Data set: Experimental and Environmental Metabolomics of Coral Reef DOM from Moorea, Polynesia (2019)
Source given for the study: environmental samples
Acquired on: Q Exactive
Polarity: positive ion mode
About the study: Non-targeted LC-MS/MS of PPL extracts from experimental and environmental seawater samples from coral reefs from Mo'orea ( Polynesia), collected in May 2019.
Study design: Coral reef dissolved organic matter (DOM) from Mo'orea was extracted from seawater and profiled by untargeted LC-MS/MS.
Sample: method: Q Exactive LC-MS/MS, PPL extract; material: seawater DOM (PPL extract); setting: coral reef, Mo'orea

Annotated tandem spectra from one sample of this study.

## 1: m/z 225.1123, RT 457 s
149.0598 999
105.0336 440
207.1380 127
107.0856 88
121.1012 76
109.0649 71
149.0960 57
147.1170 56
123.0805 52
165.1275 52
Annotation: Ion C12H17O4+, likely [M+H]+ of C12H16O4; structure open. Confidence 0.94.
Peak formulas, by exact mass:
  149.0960 = C10H13O+ (C2H4O3 lost)
  149.0598 = C9H9O2+ (C3H8O2 lost)
  147.1170 = C11H15+ (CH2O4 lost)
  123.0805 = C8H11O+
  121.1012 = C9H13+
  109.0649 = C7H9O+
  107.0856 = C8H11+
  105.0336 = C7H5O+
Ranked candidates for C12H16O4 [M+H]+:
  2-(2-methoxyethoxy)ethyl benzoate, COCCOCCOC(=O)c1ccccc1, p=0.48
  none of these, p=0.52

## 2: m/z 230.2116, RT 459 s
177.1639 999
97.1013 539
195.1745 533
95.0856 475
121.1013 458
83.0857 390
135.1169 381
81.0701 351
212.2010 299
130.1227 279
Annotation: Ion C13H28NO2+, likely [M+H]+ of C13H27NO2; structure open. Confidence 0.79.
Peak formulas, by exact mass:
  212.2010 = C13H26NO+ (H2O lost)
  195.1745 = C13H23O+ (H2O + NH3 lost)
  177.1639 = C13H21+ (2 H2O + NH3 lost)
  135.1169 = C10H15+ (C3H13NO2 lost)
  130.1227 = C7H16NO+
  121.1013 = C9H13+
  97.1013 = C7H13+
  95.0856 = C7H11+
  83.0857 = C6H11+
  81.0701 = C6H9+
Ranked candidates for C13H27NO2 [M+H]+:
  NC(=O)CCCCCCCCCCCCO (in silico), p=0.07
  13-amino-tridecanoic acid, NCCCCCCCCCCCCC(=O)O, p=0.05
  12-aminotridecanoic acid, CC(N)CCCCCCCCCCC(=O)O, p=0.05
  none of these, p=0.83

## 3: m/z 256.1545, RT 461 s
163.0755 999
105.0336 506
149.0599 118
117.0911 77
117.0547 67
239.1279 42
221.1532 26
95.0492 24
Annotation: Ion formula C13H22NO4+; adduct and structure open. Confidence 1.00.
Peak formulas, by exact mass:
  239.1279 = C13H19O4+ (NH3 lost)
  163.0755 = C10H11O2+ (C3H11NO2 lost)
  117.0911 = C6H13O2+
  117.0547 = C5H9O3+
  105.0336 = C7H5O+

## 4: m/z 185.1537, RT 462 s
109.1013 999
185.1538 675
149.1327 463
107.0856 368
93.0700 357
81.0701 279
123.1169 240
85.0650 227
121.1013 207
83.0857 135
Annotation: Ion C11H21O2+, likely [M+H]+ of C11H20O2; structure open. Confidence 0.91.
Peak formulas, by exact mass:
  185.1538 = C11H21O2+ (precursor)
  149.1327 = C11H17+ (2 H2O lost)
  123.1169 = C9H15+ (C2H6O2 lost)
  121.1013 = C9H13+ (C2H8O2 lost)
  109.1013 = C8H13+ (C3H8O2 lost)
  107.0856 = C8H11+ (C3H10O2 lost)
  93.0700 = C7H9+ (C4H12O2 lost)
  85.0650 = C5H9O+
  83.0857 = C6H11+
  81.0701 = C6H9+

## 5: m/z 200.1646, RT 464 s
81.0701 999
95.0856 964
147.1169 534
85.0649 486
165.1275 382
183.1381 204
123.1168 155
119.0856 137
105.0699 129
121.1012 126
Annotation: Ion formula C11H22NO2+; adduct and structure open. Confidence 0.96.
Peak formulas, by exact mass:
  183.1381 = C11H19O2+ (NH3 lost)
  165.1275 = C11H17O+ (H2O + NH3 lost)
  147.1169 = C11H15+ (2 H2O + NH3 lost)
  123.1168 = C9H15+ (C2H7NO2 lost)
  121.1012 = C9H13+ (C2H9NO2 lost)
  119.0856 = C9H11+ (C2H11NO2 lost)
  105.0699 = C8H9+ (C3H13NO2 lost)
  95.0856 = C7H11+
  85.0649 = C5H9O+
  81.0701 = C6H9+

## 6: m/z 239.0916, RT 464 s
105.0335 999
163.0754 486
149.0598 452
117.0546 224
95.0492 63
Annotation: Ion C12H15O5+, likely [M+H]+ of C12H14O5; structure open. Class: Benzene and substituted derivatives. Confidence 0.99.
Peak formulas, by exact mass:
  163.0754 = C10H11O2+ (C2H4O3 lost)
  149.0598 = C9H9O2+ (C3H6O3 lost)
  117.0546 = C5H9O3+
  105.0335 = C7H5O+
  95.0492 = C6H7O+

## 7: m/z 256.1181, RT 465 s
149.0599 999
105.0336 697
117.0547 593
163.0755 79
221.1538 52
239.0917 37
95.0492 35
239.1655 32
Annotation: Ion formula C12H18NO5+; adduct and structure open. Confidence 1.00.
Peak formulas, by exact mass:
  163.0755 = C10H11O2+ (C2H7NO3 lost)
  149.0599 = C9H9O2+
  117.0547 = C5H9O3+
  105.0336 = C7H5O+

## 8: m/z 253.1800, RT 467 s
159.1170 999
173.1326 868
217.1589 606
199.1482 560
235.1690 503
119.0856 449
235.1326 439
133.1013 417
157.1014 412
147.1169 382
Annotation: Ion C15H25O3+, likely [M+H]+ of C15H24O3; structure open. Confidence 0.84.
Peak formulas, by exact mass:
  235.1690 = C15H23O2+ (H2O lost)
  217.1589 = C15H21O+ (2 H2O lost)
  199.1482 = C15H19+ (3 H2O lost)
  173.1326 = C13H17+ (C2H8O3 lost)
  159.1170 = C12H15+ (C3H10O3 lost)
  157.1014 = C12H13+ (C3H12O3 lost)
  147.1169 = C11H15+
  133.1013 = C10H13+
  119.0856 = C9H11+

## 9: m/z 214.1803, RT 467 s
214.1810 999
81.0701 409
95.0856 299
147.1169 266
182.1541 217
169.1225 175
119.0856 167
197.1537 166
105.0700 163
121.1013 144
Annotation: Ion formula C12H24NO2+; adduct and structure open. Confidence 1.00.
Peak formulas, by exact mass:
  214.1810 = C12H24NO2+ (precursor)
  197.1537 = C12H21O2+ (NH3 lost)
  182.1541 = C11H20NO+ (CH4O lost)
  169.1225 = C10H17O2+ (C2H7N lost)
  147.1169 = C11H15+ (CH9NO2 lost)
  121.1013 = C9H13+ (C3H11NO2 lost)
  119.0856 = C9H11+ (C3H13NO2 lost)
  105.0700 = C8H9+
  95.0856 = C7H11+
  81.0701 = C6H9+

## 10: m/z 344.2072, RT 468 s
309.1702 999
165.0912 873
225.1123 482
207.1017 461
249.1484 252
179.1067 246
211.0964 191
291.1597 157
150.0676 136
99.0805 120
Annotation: Ion C17H30NO6+, likely [M+NH4]+ of C17H26O6; structure open. Confidence 0.96.
Peak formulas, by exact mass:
  309.1702 = C17H25O5+ (H2O + NH3 lost)
  291.1597 = C17H23O4+ (2 H2O + NH3 lost)
  249.1484 = C15H21O3+ (C2H9NO3 lost)
  225.1123 = C12H17O4+
  211.0964 = C11H15O4+
  179.1067 = C11H15O2+
  165.0912 = C10H13O2+
  150.0676 = C9H10O2+•
  99.0805 = C6H11O+

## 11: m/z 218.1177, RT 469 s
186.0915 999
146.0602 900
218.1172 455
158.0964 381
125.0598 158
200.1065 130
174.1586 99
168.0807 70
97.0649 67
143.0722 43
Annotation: Ion C13H16NO2+, likely [M+H]+ of C13H15NO2; structure open. Confidence 0.77.
Peak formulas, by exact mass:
  218.1172 = C13H16NO2+ (precursor)
  200.1065 = C13H14NO+ (H2O lost)
  186.0915 = C12H12NO+ (CH4O lost)
  168.0807 = C12H10N+ (CH6O2 lost)
  158.0964 = C11H12N+ (C2H4O2 lost)
  146.0602 = C9H8NO+ (C4H8O lost)
  125.0598 = C7H9O2+ (C6H7N lost)
  97.0649 = C6H9O+

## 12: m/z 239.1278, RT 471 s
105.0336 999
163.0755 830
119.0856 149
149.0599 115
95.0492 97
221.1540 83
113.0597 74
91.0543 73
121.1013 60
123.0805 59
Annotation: Ion C13H19O4+, likely [M+H]+ of C13H18O4; structure open. Confidence 0.98.
Peak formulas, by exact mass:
  163.0755 = C10H11O2+ (C3H8O2 lost)
  149.0599 = C9H9O2+ (C4H10O2 lost)
  123.0805 = C8H11O+
  121.1013 = C9H13+
  119.0856 = C9H11+
  113.0597 = C6H9O2+
  105.0336 = C7H5O+
  95.0492 = C6H7O+
  91.0543 = C7H7+

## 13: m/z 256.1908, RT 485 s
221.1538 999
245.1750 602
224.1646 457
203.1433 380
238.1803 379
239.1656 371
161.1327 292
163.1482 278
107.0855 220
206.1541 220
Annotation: Ion formula C14H26NO3+; adduct and structure open. Confidence 1.00.
Peak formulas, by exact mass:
  238.1803 = C14H24NO2+ (H2O lost)
  224.1646 = C13H22NO2+ (CH4O lost)
  221.1538 = C14H21O2+ (H2O + NH3 lost)
  206.1541 = C13H20NO+ (CH6O2 lost)
  203.1433 = C14H19O+ (2 H2O + NH3 lost)
  163.1482 = C12H19+ (C2H7NO3 lost)
  161.1327 = C12H17+ (C2H9NO3 lost)
  107.0855 = C8H11+

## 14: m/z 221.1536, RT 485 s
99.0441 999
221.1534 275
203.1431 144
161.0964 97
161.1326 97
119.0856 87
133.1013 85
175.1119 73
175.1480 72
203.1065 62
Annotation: Ion formula C14H21O2+; adduct and structure open. Confidence 1.00. Possibly an in-source product of 13.
Peak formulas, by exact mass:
  221.1534 = C14H21O2+ (precursor)
  203.1431 = C14H19O+ (H2O lost)
  175.1480 = C13H19+ (CH2O2 lost)
  175.1119 = C12H15O+ (C2H6O lost)
  161.1326 = C12H17+ (C2H4O2 lost)
  161.0964 = C11H13O+ (C3H8O lost)
  133.1013 = C10H13+ (C4H8O2 lost)
  119.0856 = C9H11+
  99.0441 = C5H7O2+

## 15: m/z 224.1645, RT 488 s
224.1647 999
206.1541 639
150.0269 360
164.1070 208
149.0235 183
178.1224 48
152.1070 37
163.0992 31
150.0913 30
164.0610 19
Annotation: Ion formula C13H22NO2+; adduct and structure open. Confidence 1.00.
Peak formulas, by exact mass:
  224.1647 = C13H22NO2+ (precursor)
  206.1541 = C13H20NO+ (H2O lost)
  178.1224 = C11H16NO+ (C2H6O lost)
  164.1070 = C10H14NO+ (C3H8O lost)
  152.1070 = C9H14NO+ (C4H8O lost)
  150.0913 = C9H12NO+ (C4H10O lost)

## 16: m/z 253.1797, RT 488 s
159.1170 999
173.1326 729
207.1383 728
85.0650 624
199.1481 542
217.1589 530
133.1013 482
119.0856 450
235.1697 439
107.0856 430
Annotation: Ion C15H25O3+, likely [M+H]+ of C15H24O3; structure open. Confidence 0.82.
Peak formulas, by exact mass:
  235.1697 = C15H23O2+ (H2O lost)
  217.1589 = C15H21O+ (2 H2O lost)
  207.1383 = C13H19O2+ (C2H6O lost)
  199.1481 = C15H19+ (3 H2O lost)
  173.1326 = C13H17+ (C2H8O3 lost)
  159.1170 = C12H15+ (C3H10O3 lost)
  133.1013 = C10H13+
  119.0856 = C9H11+
  107.0856 = C8H11+
  85.0650 = C5H9O+

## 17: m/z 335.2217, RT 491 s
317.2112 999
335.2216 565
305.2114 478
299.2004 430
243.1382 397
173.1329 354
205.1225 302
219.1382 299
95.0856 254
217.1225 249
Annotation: Ion formula C20H31O4+; adduct and structure open. Confidence 1.00.
Peak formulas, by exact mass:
  335.2216 = C20H31O4+ (precursor)
  317.2112 = C20H29O3+ (H2O lost)
  305.2114 = C19H29O3+ (CH2O lost)
  299.2004 = C20H27O2+ (2 H2O lost)
  219.1382 = C14H19O2+
  217.1225 = C14H17O2+
  205.1225 = C13H17O2+
  173.1329 = C13H17+
  95.0856 = C7H11+

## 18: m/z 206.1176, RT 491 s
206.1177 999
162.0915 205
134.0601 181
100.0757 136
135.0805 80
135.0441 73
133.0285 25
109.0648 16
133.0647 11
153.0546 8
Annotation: Ion formula C12H16NO2+; adduct and structure open. Confidence 1.00.
Peak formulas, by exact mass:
  206.1177 = C12H16NO2+ (precursor)
  162.0915 = C10H12NO+ (C2H4O lost)
  135.0805 = C9H11O+ (C3H5NO lost)
  135.0441 = C8H7O2+ (C4H9N lost)
  134.0601 = C8H8NO+ (C4H8O lost)
  133.0647 = C9H9O+ (C3H7NO lost)
  133.0285 = C8H5O2+ (C4H11N lost)
  109.0648 = C7H9O+ (C5H7NO lost)
  100.0757 = C5H10NO+

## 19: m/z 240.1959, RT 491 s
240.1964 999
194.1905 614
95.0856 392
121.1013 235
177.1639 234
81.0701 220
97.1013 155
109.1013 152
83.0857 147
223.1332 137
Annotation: Ion formula C14H26NO2+; adduct and structure open. Confidence 1.00.
Peak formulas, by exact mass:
  240.1964 = C14H26NO2+ (precursor)
  194.1905 = C13H24N+ (CH2O2 lost)
  177.1639 = C13H21+ (CH5NO2 lost)
  121.1013 = C9H13+
  109.1013 = C8H13+
  97.1013 = C7H13+
  95.0856 = C7H11+
  83.0857 = C6H11+
  81.0701 = C6H9+

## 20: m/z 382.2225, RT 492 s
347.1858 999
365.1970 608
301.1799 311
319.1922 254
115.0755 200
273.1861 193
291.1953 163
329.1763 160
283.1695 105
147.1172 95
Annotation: Ion C20H32NO6+, likely [M+NH4]+ of C20H28O6; structure open. Confidence 0.96.
Peak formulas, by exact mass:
  365.1970 = C20H29O6+ (NH3 lost)
  347.1858 = C20H27O5+ (H2O + NH3 lost)
  301.1799 = C19H25O3+ (CH7NO3 lost)
  291.1953 = C18H27O3+ (C2H5NO3 lost)
  283.1695 = C19H23O2+ (CH9NO4 lost)
  147.1172 = C11H15+
  115.0755 = C6H11O2+

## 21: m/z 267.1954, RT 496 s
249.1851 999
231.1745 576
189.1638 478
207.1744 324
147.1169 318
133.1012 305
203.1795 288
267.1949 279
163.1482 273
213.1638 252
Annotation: Ion C16H27O3+, likely [M+H]+ of C16H26O3; structure open. Confidence 0.87.
Peak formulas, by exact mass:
  267.1949 = C16H27O3+ (precursor)
  249.1851 = C16H25O2+ (H2O lost)
  231.1745 = C16H23O+ (2 H2O lost)
  213.1638 = C16H21+ (3 H2O lost)
  207.1744 = C14H23O+ (C2H4O2 lost)
  203.1795 = C15H23+ (CH2O2 + H2O lost)
  189.1638 = C14H21+ (C2H6O3 lost)
  163.1482 = C12H19+
  147.1169 = C11H15+
  133.1012 = C10H13+

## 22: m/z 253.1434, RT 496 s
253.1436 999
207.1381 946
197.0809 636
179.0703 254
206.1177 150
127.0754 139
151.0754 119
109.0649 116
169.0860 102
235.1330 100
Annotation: Ion C14H21O4+, likely [M+H]+ of C14H20O4; structure open. Confidence 0.91.
Peak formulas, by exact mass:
  253.1436 = C14H21O4+ (precursor)
  235.1330 = C14H19O3+ (H2O lost)
  207.1381 = C13H19O2+ (CH2O2 lost)
  197.0809 = C10H13O4+ (C4H8 lost)
  179.0703 = C10H11O3+ (C4H10O lost)
  169.0860 = C9H13O3+ (C5H8O lost)
  151.0754 = C9H11O2+
  127.0754 = C7H11O2+
  109.0649 = C7H9O+

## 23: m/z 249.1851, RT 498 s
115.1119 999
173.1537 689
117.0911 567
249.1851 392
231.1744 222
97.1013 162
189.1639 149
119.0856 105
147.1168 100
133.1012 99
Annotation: Ion formula C16H25O2+; adduct and structure open. Confidence 0.98.
Peak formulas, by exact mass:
  249.1851 = C16H25O2+ (precursor)
  231.1744 = C16H23O+ (H2O lost)
  189.1639 = C14H21+ (C2H4O2 lost)
  173.1537 = C10H21O2+ (C6H4 lost)
  147.1168 = C11H15+
  133.1012 = C10H13+
  119.0856 = C9H11+
  117.0911 = C6H13O2+
  115.1119 = C7H15O+
  97.1013 = C7H13+

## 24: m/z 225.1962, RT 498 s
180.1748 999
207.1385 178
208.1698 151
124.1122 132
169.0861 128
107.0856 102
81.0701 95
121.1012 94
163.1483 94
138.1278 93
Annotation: Ion formula C13H25N2O+; adduct and structure open. Confidence 0.98.
Peak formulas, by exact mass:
  208.1698 = C13H22NO+ (NH3 lost)
  180.1748 = C12H22N+ (CH3NO lost)
  163.1483 = C12H19+ (CH6N2O lost)
  138.1278 = C9H16N+ (C4H9NO lost)
  124.1122 = C8H14N+
  121.1012 = C9H13+
  107.0856 = C8H11+
  81.0701 = C6H9+

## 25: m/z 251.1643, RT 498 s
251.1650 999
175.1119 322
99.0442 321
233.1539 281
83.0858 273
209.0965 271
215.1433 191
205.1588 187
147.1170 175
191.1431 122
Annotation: Ion C15H23O3+, likely [M+H]+ of C15H22O3; structure open. Confidence 0.87.
Peak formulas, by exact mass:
  251.1650 = C15H23O3+ (precursor)
  233.1539 = C15H21O2+ (H2O lost)
  215.1433 = C15H19O+ (2 H2O lost)
  205.1588 = C14H21O+ (CH2O2 lost)
  191.1431 = C13H19O+ (C2H4O2 lost)
  175.1119 = C12H15O+ (C3H8O2 lost)
  147.1170 = C11H15+
  99.0442 = C5H7O2+
  83.0858 = C6H11+

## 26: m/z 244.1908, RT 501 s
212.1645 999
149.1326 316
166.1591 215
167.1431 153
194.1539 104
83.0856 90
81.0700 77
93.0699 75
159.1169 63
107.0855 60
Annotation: Ion C13H26NO3+, likely [M+H]+ of C13H25NO3; structure open. Confidence 1.00.
Peak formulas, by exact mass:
  212.1645 = C12H22NO2+ (CH4O lost)
  194.1539 = C12H20NO+ (CH6O2 lost)
  167.1431 = C11H19O+ (C2H7NO2 lost)
  166.1591 = C11H20N+ (C2H6O3 lost)
  159.1169 = C12H15+ (CH11NO3 lost)
  149.1326 = C11H17+ (C2H9NO3 lost)
  107.0855 = C8H11+
  93.0699 = C7H9+
  83.0856 = C6H11+
  81.0700 = C6H9+

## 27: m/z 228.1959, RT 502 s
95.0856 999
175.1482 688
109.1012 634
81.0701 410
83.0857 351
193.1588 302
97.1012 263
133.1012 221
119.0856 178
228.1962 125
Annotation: Ion formula C13H26NO2+; adduct and structure open. Class: Fatty Acyls. Confidence 1.00.
Peak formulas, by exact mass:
  228.1962 = C13H26NO2+ (precursor)
  193.1588 = C13H21O+ (H2O + NH3 lost)
  175.1482 = C13H19+ (2 H2O + NH3 lost)
  133.1012 = C10H13+ (C3H13NO2 lost)
  119.0856 = C9H11+
  109.1012 = C8H13+
  97.1012 = C7H13+
  95.0856 = C7H11+
  83.0857 = C6H11+
  81.0701 = C6H9+

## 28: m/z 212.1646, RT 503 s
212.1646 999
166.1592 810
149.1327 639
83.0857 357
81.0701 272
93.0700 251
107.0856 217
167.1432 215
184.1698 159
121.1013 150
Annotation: Ion formula C12H22NO2+; adduct and structure open. Confidence 1.00.
Peak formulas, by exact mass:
  212.1646 = C12H22NO2+ (precursor)
  184.1698 = C11H22NO+ (CO lost)
  167.1432 = C11H19O+ (CH3NO lost)
  166.1592 = C11H20N+ (CH2O2 lost)
  149.1327 = C11H17+ (CH5NO2 lost)
  121.1013 = C9H13+ (C3H9NO2 lost)
  107.0856 = C8H11+
  93.0700 = C7H9+
  83.0857 = C6H11+
  81.0701 = C6H9+

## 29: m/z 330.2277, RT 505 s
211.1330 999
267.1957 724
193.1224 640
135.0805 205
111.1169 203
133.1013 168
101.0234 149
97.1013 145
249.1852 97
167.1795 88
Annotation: Ion C17H32NO5+, likely [M+NH4]+ of C17H28O5; structure open. Confidence 0.90.
Peak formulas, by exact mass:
  267.1957 = C16H27O3+ (CH5NO2 lost)
  249.1852 = C16H25O2+ (CH7NO3 lost)
  211.1330 = C12H19O3+
  167.1795 = C12H23+
  135.0805 = C9H11O+
  133.1013 = C10H13+
  111.1169 = C8H15+
  101.0234 = C4H5O3+
  97.1013 = C7H13+

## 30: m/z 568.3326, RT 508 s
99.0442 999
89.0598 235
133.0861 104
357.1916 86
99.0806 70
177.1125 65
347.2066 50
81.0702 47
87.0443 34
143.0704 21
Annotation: Ion C26H50NO12+, likely [M+NH4]+ of C26H46O12; structure open. Confidence 0.98.
Peak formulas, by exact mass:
  347.2066 = C17H31O7+
  177.1125 = C8H17O4+
  133.0861 = C6H13O3+
  99.0806 = C6H11O+
  99.0442 = C5H7O2+
  89.0598 = C4H9O2+
  81.0702 = C6H9+

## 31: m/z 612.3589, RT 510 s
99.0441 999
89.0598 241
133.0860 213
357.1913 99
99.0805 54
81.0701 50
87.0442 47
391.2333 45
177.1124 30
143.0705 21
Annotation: Ion C28H54NO13+, likely [M+NH4]+ of C28H50O13; structure open. Class: Carboxylic acids and derivatives. Confidence 0.99.
Peak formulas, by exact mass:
  391.2333 = C19H35O8+
  133.0860 = C6H13O3+
  99.0805 = C6H11O+
  99.0441 = C5H7O2+
  89.0598 = C4H9O2+
  87.0442 = C4H7O2+
  81.0701 = C6H9+

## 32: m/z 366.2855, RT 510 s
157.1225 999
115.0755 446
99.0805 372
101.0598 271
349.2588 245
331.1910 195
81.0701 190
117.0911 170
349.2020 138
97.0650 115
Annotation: Ion C18H40NO6+, likely [M+NH4]+ of C18H36O6; structure open. Confidence 0.96.
Peak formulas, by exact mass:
  349.2588 = C18H37O6+ (NH3 lost)
  157.1225 = C9H17O2+
  117.0911 = C6H13O2+
  115.0755 = C6H11O2+
  101.0598 = C5H9O2+
  99.0805 = C6H11O+
  97.0650 = C6H9O+
  81.0701 = C6H9+

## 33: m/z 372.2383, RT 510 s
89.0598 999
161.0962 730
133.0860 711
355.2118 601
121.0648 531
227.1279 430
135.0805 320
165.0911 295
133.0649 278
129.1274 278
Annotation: Ion C19H34NO6+, likely [M+NH4]+ of C19H30O6; structure open. Confidence 0.86.
Peak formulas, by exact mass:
  355.2118 = C19H31O6+ (NH3 lost)
  227.1279 = C12H19O4+
  165.0911 = C10H13O2+
  161.0962 = C11H13O+
  135.0805 = C9H11O+
  133.0860 = C6H13O3+
  133.0649 = C9H9O+
  129.1274 = C8H17O+
  121.0648 = C8H9O+
  89.0598 = C4H9O2+

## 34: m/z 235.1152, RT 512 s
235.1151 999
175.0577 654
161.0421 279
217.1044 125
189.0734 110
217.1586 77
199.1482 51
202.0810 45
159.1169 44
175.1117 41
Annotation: Ion formula C14H19OS+; adduct and structure open. Confidence 0.93.
Peak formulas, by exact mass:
  235.1151 = C14H19OS+ (precursor)
  217.1044 = C14H17S+ (H2O lost)
  189.0734 = C12H13S+ (C2H6O lost)
  175.1117 = C12H15O+ (C2H4S lost)
  175.0577 = C11H11S+ (C3H8O lost)
  161.0421 = C10H9S+ (C4H10O lost)
  159.1169 = C12H15+ (C2H4OS lost)

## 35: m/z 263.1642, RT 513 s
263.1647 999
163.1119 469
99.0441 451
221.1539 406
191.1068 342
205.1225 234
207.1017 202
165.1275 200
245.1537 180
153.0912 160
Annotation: Ion formula C16H23O3+; adduct and structure open. Confidence 1.00.
Peak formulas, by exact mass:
  263.1647 = C16H23O3+ (precursor)
  245.1537 = C16H21O2+ (H2O lost)
  221.1539 = C14H21O2+ (C2H2O lost)
  207.1017 = C12H15O3+ (C4H8 lost)
  205.1225 = C13H17O2+ (C3H6O lost)
  191.1068 = C12H15O2+ (C4H8O lost)
  165.1275 = C11H17O+ (C5H6O2 lost)
  163.1119 = C11H15O+
  153.0912 = C9H13O2+
  99.0441 = C5H7O2+

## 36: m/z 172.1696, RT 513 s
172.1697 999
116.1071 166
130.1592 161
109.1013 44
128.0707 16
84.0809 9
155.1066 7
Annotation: Ion C10H22NO+, likely [M+H]+ of C10H21NO; structure open. Confidence 0.96.
Peak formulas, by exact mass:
  172.1697 = C10H22NO+ (precursor)
  130.1592 = C8H20N+ (C2H2O lost)
  116.1071 = C6H14NO+ (C4H8 lost)
  109.1013 = C8H13+ (C2H9NO lost)
  84.0809 = C5H10N+ (C5H12O lost)
Ranked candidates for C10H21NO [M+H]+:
  N,N-Dibutylacetamide, CCCCN(CCCC)C(C)=O, p=0.14
  none of these, p=0.86

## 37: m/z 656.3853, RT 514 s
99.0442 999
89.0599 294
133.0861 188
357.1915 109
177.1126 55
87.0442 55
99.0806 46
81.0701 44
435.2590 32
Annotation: Ion C30H58NO14+, likely [M+NH4]+ of C30H54O14; structure open. Class: Carboxylic acids and derivatives. Confidence 0.98.
Peak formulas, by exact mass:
  357.1915 = C18H29O7+
  177.1126 = C8H17O4+
  133.0861 = C6H13O3+
  99.0806 = C6H11O+
  99.0442 = C5H7O2+
  89.0599 = C4H9O2+
  87.0442 = C4H7O2+
  81.0701 = C6H9+

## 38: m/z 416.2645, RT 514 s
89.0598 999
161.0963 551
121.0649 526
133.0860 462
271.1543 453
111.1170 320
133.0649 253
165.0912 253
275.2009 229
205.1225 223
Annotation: Ion C21H38NO7+, likely [M+NH4]+ of C21H34O7; structure open. Confidence 0.84.
Peak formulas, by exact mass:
  275.2009 = C18H27O2+
  271.1543 = C14H23O5+
  205.1225 = C13H17O2+
  165.0912 = C10H13O2+
  161.0963 = C11H13O+
  133.0860 = C6H13O3+
  133.0649 = C9H9O+
  121.0649 = C8H9O+
  111.1170 = C8H15+
  89.0598 = C4H9O2+
